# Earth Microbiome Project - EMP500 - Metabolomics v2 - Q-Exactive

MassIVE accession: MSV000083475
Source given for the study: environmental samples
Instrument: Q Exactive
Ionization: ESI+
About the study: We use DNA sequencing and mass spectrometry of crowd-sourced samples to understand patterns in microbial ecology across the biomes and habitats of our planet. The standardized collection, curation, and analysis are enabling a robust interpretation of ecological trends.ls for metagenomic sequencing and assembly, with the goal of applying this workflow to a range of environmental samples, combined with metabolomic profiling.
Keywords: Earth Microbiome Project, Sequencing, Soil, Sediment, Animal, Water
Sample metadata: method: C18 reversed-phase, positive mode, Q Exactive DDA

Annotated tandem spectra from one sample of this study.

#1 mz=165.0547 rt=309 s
strong (>30%): 123.0440 [C7H7O2+ (C2H2O lost)] 165.0547 [C9H9O3+ (precursor)]
medium (5-30%): 81.0700 [C6H9+ (C3O3 lost)] 95.0857 109.0647 [C7H9O+ (C2O2 lost)] 137.0598 [C8H9O2+ (CO lost)]
weak (<5%): 148.0871
Result: Ion formula C9H9O3+; adduct and structure open. Estimated probability 1.00.

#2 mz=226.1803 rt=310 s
strong (>30%): 81.0700 [C6H9+] 83.0857 [C6H11+] 163.1481 [C12H19+ (CH5NO2 lost)] 180.1747 [C12H22N+ (CH2O2 lost)] 226.1802 [C13H24NO2+ (precursor)]
medium (5-30%): 55.0548 [C4H7+] 57.0704 [C4H9+] 67.0546 [C5H7+] 69.0702 [C5H9+] 93.0700 [C7H9+] 95.0855 [C7H11+] 97.1012 [C7H13+] 107.0855 [C8H11+] 121.1012 [C9H13+] 124.1121 [C8H14N+] 173.1324 181.1586 [C12H21O+ (CH3NO lost)] 198.1852
Result: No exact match. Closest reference: FA 13:1;O2 ([M+H-H2O]+ 227.1642), shifted by -0.9840 (+HN -O). Ion formula C13H24NO2+. Probably O replaced by NH (such as acid to amide); the site is not known. Treat the relationship as a lead only.

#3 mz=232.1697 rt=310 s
strong (>30%): 232.1696 [C15H22NO+ (precursor)]
medium (5-30%): 86.0602 [C4H8NO+] 98.0601 [C5H8NO+] 119.0856 [C9H11+] 126.0914 [C7H12NO+]
weak (<5%): 91.0542 [C7H7+] 100.0756 [C5H10NO+] 147.1165 [C11H15+ (C4H7NO lost)]
Result: Ion formula C15H22NO+; adduct and structure open. Likely class: Benzene and substituted derivatives. Estimated probability 1.00.

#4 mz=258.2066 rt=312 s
strong (>30%): 226.1802 [C13H24NO2+ (CH4O lost)]
medium (5-30%): 81.0699 [C6H9+] 83.0857 [C6H11+] 93.0700 [C7H9+] 95.0856 [C7H11+] 97.1011 [C7H13+] 107.0858 [C8H11+] 163.1482 [C12H19+ (C2H9NO3 lost)] 173.1326 [C13H17+ (CH11NO3 lost)] 180.1747 [C12H22N+ (C2H6O3 lost)] 181.1588 [C12H21O+ (C2H7NO2 lost)]
weak (<5%): 69.0704 [C5H9+] 131.0861 [C10H11+] 226.2027
Result: C14H28NO3+; most likely C14H27NO3 as [M+H]+. No structure assigned. Likely class: Fatty Acyls. Estimated probability 0.97.
Chance of each structure for C14H27NO3 [M+H]+: 0.09 COC(=O)CCCCCCCCCCCC(N)=O (in silico) | 0.03 14-amino-14-oxotetradecanoic acid, NC(=O)CCCCCCCCCCCCC(=O)O (in silico) | 0.88 something else

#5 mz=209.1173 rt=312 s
strong (>30%): 57.0704 [C4H9+] 209.1171 [C12H17O3+ (precursor)]
medium (5-30%): 55.0184 [C3H3O+] 83.0494 [C5H7O+] 97.0649 [C6H9O+] 107.0493 [C7H7O+] 109.0287 [C6H5O2+] 111.0441 [C6H7O2+ (C6H10O lost)] 125.0594 [C7H9O2+ (C5H8O lost)] 135.0440 [C8H7O2+ (C4H10O lost)] 149.0960 [C10H13O+ (C2H4O2 lost)] 150.0658 152.0622 153.0547 [C8H9O3+ (C4H8 lost)] 153.0698 163.1119 [C11H15O+ (CH2O2 lost)] 181.1224 [C11H17O2+ (CO lost)] 191.1065 [C12H15O2+ (H2O lost)]
Result: Ion formula C12H17O3+; adduct and structure open. Estimated probability 1.00.

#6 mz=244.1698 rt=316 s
strong (>30%): 244.1696 [C16H22NO+ (precursor)]
medium (5-30%): 86.0601 [C4H8NO+] 98.0601 [C5H8NO+] 131.0856 [C10H11+] 138.0914 [C8H12NO+] 159.1171 [C12H15+ (C4H7NO lost)]
weak (<5%): 58.9067 60.9565 70.0653 [C4H8N+] 72.0811 [C4H10N+] 105.0699 [C8H9+] 117.0698 [C9H9+] 119.0856 [C9H11+] 126.0913 [C7H12NO+] 133.1009 [C10H13+] 238.9409
Result: Tentative composition C16H22NO+. Estimated probability 0.88.

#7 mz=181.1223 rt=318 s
strong (>30%): 181.1222 [C11H17O2+ (precursor)]
medium (5-30%): 95.0855 [C7H11+ (C4H6O2 lost)] 107.0857 [C8H11+ (C3H6O2 lost)] 111.0804 [C7H11O+ (C4H6O lost)] 116.9718 135.1167 [C10H15+ (CH2O2 lost)] 153.1273 [C10H17O+ (CO lost)]
weak (<5%): 57.0704 [C4H9+] 67.0545 [C5H7+] 81.0699 [C6H9+] 93.0698 [C7H9+ (C4H8O2 lost)] 97.0648 [C6H9O+ (C5H8O lost)] 109.1013 [C8H13+ (C3H4O2 lost)] 119.0856 [C9H11+ (C2H6O2 lost)] 121.1011 [C9H13+ (C2H4O2 lost)] 125.0960 [C8H13O+ (C3H4O lost)] 139.1113 [C9H15O+ (C2H2O lost)] 139.9873
Result: Ion formula C11H17O2+; adduct and structure open. Estimated probability 1.00.

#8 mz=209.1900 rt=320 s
strong (>30%): 209.1901 [C14H25O+ (precursor)]
medium (5-30%): 57.0704 [C4H9+] 69.0699 [C5H9+] 83.0857 [C6H11+] 85.1013 [C6H13+] 93.0699 [C7H9+] 95.0856 [C7H11+] 97.0652 [C6H9O+] 107.0855 [C8H11+] 109.1011 [C8H13+] 117.9592 121.1009 [C9H13+ (C5H12O lost)] 125.0962 [C8H13O+ (C6H12 lost)] 135.1172 [C10H15+ (C4H10O lost)] 135.9697 150.0661 153.1274 [C10H17O+ (C4H8 lost)] 167.1422 [C11H19O+ (C3H6 lost)]
Result: Ion formula C14H25O+; adduct and structure open. Estimated probability 1.00.

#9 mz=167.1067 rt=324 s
strong (>30%): 84.9598 139.1117 [C9H15O+ (CO lost)]
medium (5-30%): 57.0340 [C3H5O+] 81.0700 [C6H9+ (C4H6O2 lost)] 93.0699 [C7H9+ (C3H6O2 lost)] 95.0855 [C7H11+ (C3H4O2 lost)] 97.0647 [C6H9O+ (C4H6O lost)] 102.9703 111.0804 [C7H11O+ (C3H4O lost)] 120.9808 121.1012 [C9H13+ (CH2O2 lost)] 143.9969 167.1067 [C10H15O2+ (precursor)]
weak (<5%): 69.0702 [C5H9+ (C5H6O2 lost)]
Result: Ion formula C10H15O2+; adduct and structure open. Estimated probability 0.97.
Chance of each structure for C10H14O2 [M+H]+: 0.35 Camphorquinone, CC12CCC(C(=O)C1=O)C2(C)C | 0.65 something else

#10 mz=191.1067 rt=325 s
strong (>30%): 69.0703 [C5H9+] 105.0336 [C7H5O+ (C5H10O lost)] 191.1066 [C12H15O2+ (precursor)]
medium (5-30%): 123.0441 [C7H7O2+ (C5H8 lost)]
Result: Ion formula C12H15O2+; adduct and structure open. Estimated probability 0.99.

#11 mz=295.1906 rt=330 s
strong (>30%): 57.0704 [C4H9+] 85.0285 [C4H5O2+] 101.0234 [C4H5O3+] 193.1221 [C12H17O2+] 221.1174 [C13H17O3+ (C4H10O lost)]
medium (5-30%): 83.0856 [C6H11+] 121.1010 [C9H13+] 133.1014 [C10H13+] 137.0596 [C8H9O2+] 139.1118 [C9H15O+] 161.0961 [C11H13O+] 165.0550 [C9H9O3+] 175.1115 [C12H15O+] 179.1073 [C11H15O2+] 195.1746 [C13H23O+] 203.1063 239.1276 [C13H19O4+ (C4H8 lost)] 295.1905 [C17H27O4+ (precursor)]
Result: C17H27O4+; most likely C17H26O4 as [M+H]+. No structure assigned. Estimated probability 0.88.

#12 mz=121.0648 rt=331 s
strong (>30%): 91.0543 [C7H7+ (CH2O lost)] 93.0699 [C7H9+ (CO lost)] 95.0492 [C6H7O+ (C2H2 lost)] 103.0542 [C8H7+ (H2O lost)] 121.0648 [C8H9O+ (precursor)]
medium (5-30%): 53.0391 [C4H5+ (C4H4O lost)] 70.9421 77.0387 [C6H5+ (C2H4O lost)] 79.0544 [C6H7+ (C2H2O lost)] 88.9525 105.0448 105.0701
Result: Ion formula C8H9O+; adduct and structure open. Estimated probability 1.00.

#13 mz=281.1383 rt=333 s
strong (>30%): 69.0338 [C4H5O+] 107.0855 [C8H11+] 135.0804 [C9H11O+]
medium (5-30%): 57.0340 [C3H5O+] 61.0289 [C2H5O2+] 81.0337 [C5H5O+] 83.0493 [C5H7O+] 85.0285 [C4H5O2+] 91.0390 [C3H7O3+] 111.0440 [C6H7O2+] 119.0855 [C9H11+] 129.0545 [C6H9O3+] 147.0652 [C6H11O4+]
weak (<5%): 99.0440 [C5H7O2+]
Result: Ion formula C15H21O5+; adduct and structure open. Estimated probability 1.00.
Chance of each structure for C15H22O6 [M+H-H2O]+: 0.27 Cc1ccc(C2OC(CO)C(O)C(C(O)CO)O2)cc1C | 0.09 Cc1ccc(C2OCC(O)C(C(O)C(O)CO)O2)cc1C | 0.07 Cc1ccc(C2OCC(O)C(C(O)C(O)CO)O2)c(C)c1 | 0.57 something else

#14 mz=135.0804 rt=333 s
strong (>30%): 107.0855 [C8H11+ (CO lost)]
medium (5-30%): 91.0542 [C7H7+ (C2H4O lost)] 105.0699 [C8H9+ (CH2O lost)] 109.0648 [C7H9O+ (C2H2 lost)] 135.0804 [C9H11O+ (precursor)]
weak (<5%): 79.0544 [C6H7+ (C3H4O lost)]
Result: Ion formula C9H11O+; adduct and structure open. Likely class: Benzene and substituted derivatives. Estimated probability 1.00.

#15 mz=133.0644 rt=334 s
strong (>30%): 105.0699 [C8H9+ (CO lost)] 133.0648 [C9H9O+ (precursor)]
medium (5-30%): 79.0544 [C6H7+ (C3H2O lost)] 103.0542 [C8H7+ (CH2O lost)] 123.0804
weak (<5%): 91.0542 [C7H7+ (C2H2O lost)] 95.0492 [C6H7O+ (C3H2 lost)]
Result: Ion formula C9H9O+; adduct and structure open. Likely class: Benzene and substituted derivatives. Estimated probability 1.00.

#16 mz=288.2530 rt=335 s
strong (>30%): 88.0757 [C4H10NO+] 106.0863 [C4H12NO2+]
medium (5-30%): 70.0655 [C4H8N+] 227.2005 [C14H27O2+ (C2H7NO lost)] 288.2508 [C16H34NO3+ (precursor)]
Result: Level 2: Lauryl diethanolamide | C16H33NO3 | [M+H]+ | CCCCCCCCCCCC(=O)N(CCO)CCO The spectrum does not place double bonds or branches. Class: Lipids and lipid-like molecules / Fatty Acyls.

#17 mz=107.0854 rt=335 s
strong (>30%): 91.0543 [C7H7+ (CH4 lost)] 105.0699 107.0855 [C8H11+ (precursor)]
medium (5-30%): 65.0390 [C5H5+ (C3H6 lost)] 79.0544 [C6H7+ (C2H4 lost)]
Result: Ion formula C8H11+; adduct and structure open. Estimated probability 1.00.

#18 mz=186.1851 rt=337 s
strong (>30%): 186.1852 [C11H24NO+ (precursor)]
medium (5-30%): 57.0704 [C4H9+] 88.0756 [C4H10NO+ (C7H14 lost)] 102.0911 [C5H12NO+ (C6H12 lost)] 116.1071 [C6H14NO+ (C5H10 lost)]
weak (<5%): 60.9957 71.0859 [C5H11+] 74.0604 [C3H8NO+] 122.9291 124.0250 163.1094
Result: C11H24NO+; most likely C11H23NO as [M+H]+. No structure assigned. Estimated probability 0.96.
Chance of each structure for C11H23NO [M+H]+: 0.04 N-pentylhexanamide, CCCCCNC(=O)CCCCC | 0.03 N,N-dimethylnonanamide, CCCCCCCCC(=O)N(C)C | 0.03 undecanamide, CCCCCCCCCCC(N)=O | 0.90 something else

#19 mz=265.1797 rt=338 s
strong (>30%): 57.0704 [C4H9+] 265.1795 [C16H25O3+ (precursor)]
medium (5-30%): 135.0437 [C8H7O2+] 191.1068 [C12H15O2+ (C4H10O lost)] 209.1172 [C12H17O3+ (C4H8 lost)] 219.1738 [C15H23O+ (CH2O2 lost)] 247.1700 [C16H23O2+ (H2O lost)]
weak (<5%): 127.8385 128.9536
Result: Ion formula C16H25O3+; adduct and structure open. Estimated probability 1.00.

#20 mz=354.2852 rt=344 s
strong (>30%): 103.0754 [C5H11O2+]
medium (5-30%): 59.0497 [C3H7O+] 87.0441 [C4H7O2+]
Result: C17H40NO6+; most likely C17H36O6 as [M+NH4]+. No structure assigned. Likely class: Organooxygen compounds. Estimated probability 0.95.
Chance of each structure for C17H36O6 [M+NH4]+: 0.42 CCCCOCCOCCOCOCCOCCOCCCC | 0.58 something else

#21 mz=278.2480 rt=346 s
strong (>30%): 67.0546 [C5H7+] 81.0701 [C6H9+] 93.0701 [C7H9+] 95.0855 [C7H11+] 109.1012 [C8H13+] 121.1012 [C9H13+] 123.1171 [C9H15+] 135.1167 [C10H15+] 149.1326 [C11H17+] 163.1480 [C12H19+] 243.2105 [C18H27+ (H2O + NH3 lost)] 261.2213 [C18H29O+ (NH3 lost)] 278.2479 [C18H32NO+ (precursor)]
medium (5-30%): 107.0855 [C8H11+] 131.0856 [C10H11+] 137.1326 [C10H17+] 161.1326 [C12H17+] 177.1636 [C13H21+]
Result: Ion formula C18H32NO+; adduct and structure open. Estimated probability 0.96.

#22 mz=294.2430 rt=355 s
strong (>30%): 71.0859 [C5H11+] 93.0700 [C7H9+] 95.0855 [C7H11+] 99.0805 [C6H11O+] 121.1010 [C9H13+] 135.1168 [C10H15+] 151.1120 [C10H15O+] 161.1324 [C12H17+] 179.1431 [C12H19O+] 196.1697 [C12H22NO+ (C6H10O lost)] 277.2156 [C18H29O2+ (NH3 lost)]
medium (5-30%): 67.0546 [C5H7+] 79.0544 [C6H7+] 81.0702 [C6H9+] 107.0856 [C8H11+] 119.0854 [C9H11+] 163.1118 [C11H15O+] 294.2423 [C18H32NO2+ (precursor)]
Result: Ion formula C18H32NO2+; adduct and structure open. Estimated probability 0.99.

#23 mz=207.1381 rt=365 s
strong (>30%): 207.1380 [C13H19O2+ (precursor)]
medium (5-30%): 165.0911 [C10H13O2+ (C3H6 lost)] 179.1433 [C12H19O+ (CO lost)] 191.1066 [C12H15O2+ (CH4 lost)]
weak (<5%): 93.0699 [C7H9+] 95.0856 [C7H11+] 105.0699 [C8H9+] 107.0855 [C8H11+] 109.1012 [C8H13+ (C5H6O2 lost)] 115.9641 121.1013 [C9H13+ (C4H6O2 lost)] 133.1011 [C10H13+ (C3H6O2 lost)] 137.0960 [C9H13O+ (C4H6O lost)] 137.1327 [C10H17+ (C3H2O2 lost)] 139.0752 [C8H11O2+ (C5H8 lost)] 149.0961 [C10H13O+ (C3H6O lost)] 151.0753 [C9H11O2+ (C4H8 lost)] 151.1116 [C10H15O+ (C3H4O lost)]
Result: Ion formula C13H19O2+; adduct and structure open. Estimated probability 0.99.

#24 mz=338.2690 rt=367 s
strong (>30%): 320.2584 [C20H34NO2+ (H2O lost)] 321.2425 [C20H33O3+ (NH3 lost)]
medium (5-30%): 67.0547 [C5H7+] 71.0858 [C5H11+] 81.0701 [C6H9+] 99.0804 [C6H11O+] 107.0857 [C8H11+] 198.1487 [C11H20NO2+] 303.2324 [C20H31O2+ (H2O + NH3 lost)]
weak (<5%): 69.0703 [C5H9+] 87.0039 93.0700 [C7H9+] 95.0854 [C7H11+] 135.1167 [C10H15+]
Result: Tentative composition C20H36NO3+. This ion alone may not settle the call. Estimated probability 0.84.

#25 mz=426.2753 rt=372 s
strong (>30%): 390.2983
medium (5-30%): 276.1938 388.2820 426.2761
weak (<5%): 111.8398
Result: Unknown.

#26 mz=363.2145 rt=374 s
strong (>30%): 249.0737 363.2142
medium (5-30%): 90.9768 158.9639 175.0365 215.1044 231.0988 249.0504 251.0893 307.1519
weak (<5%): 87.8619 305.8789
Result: Unassigned.

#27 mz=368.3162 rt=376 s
strong (>30%): 333.2789 [C22H37O2+ (H2O + NH3 lost)] 351.2893 [C22H39O3+ (NH3 lost)]
medium (5-30%): 57.0704 [C4H9+] 67.0547 [C5H7+] 81.0702 [C6H9+] 93.0699 [C7H9+] 95.0493 [C6H7O+] 95.0857 [C7H11+] 107.0854 [C8H11+] 109.1013 [C8H13+] 121.1014 [C9H13+] 179.1432 [C12H19O+] 207.1743 [C14H23O+] 249.1855 350.3056 [C22H40NO2+ (H2O lost)]
weak (<5%): 79.0545 [C6H7+] 83.0856 [C6H11+]
Result: Ion formula C22H42NO3+; adduct and structure open. Estimated probability 1.00.

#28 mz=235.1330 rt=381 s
strong (>30%): 57.0704 [C4H9+] 179.1067 [C11H15O2+ (C3H4O lost)] 235.1336 [C14H19O3+ (precursor)]
medium (5-30%): 95.0856 [C7H11+] 107.0855 [C8H11+] 133.1013 [C10H13+] 161.1325 [C12H17+ (C2H2O3 lost)] 167.0710 [C9H11O3+ (C5H8 lost)] 173.1328 [C13H17+ (CH2O3 lost)] 175.1117 [C12H15O+ (C2H4O2 lost)] 189.1277 [C13H17O+ (CH2O2 lost)] 191.1423 [C13H19O+ (CO2 lost)] 192.1142 193.1236 202.0993 205.0858 [C12H13O3+ (C2H6 lost)] 217.1954 220.1096 [C13H16O3+•]
Result: Ion formula C14H19O3+; adduct and structure open. Estimated probability 1.00.

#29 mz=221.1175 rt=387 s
strong (>30%): 57.0704 [C4H9+] 90.9768 165.0547 [C9H9O3+ (C4H8 lost)] 179.1067 [C11H15O2+ (C2H2O lost)] 221.1173 [C13H17O3+ (precursor)]
medium (5-30%): 71.0491 [C4H7O+] 137.0598 [C8H9O2+ (C5H8O lost)] 161.0959 [C11H13O+ (C2H4O2 lost)] 175.1126 [C12H15O+ (CH2O2 lost)] 203.1065 [C13H15O2+ (H2O lost)]
weak (<5%): 55.0667 81.0701 [C6H9+] 99.9857 178.1513
Result: Ion formula C13H17O3+; adduct and structure open. Estimated probability 1.00.
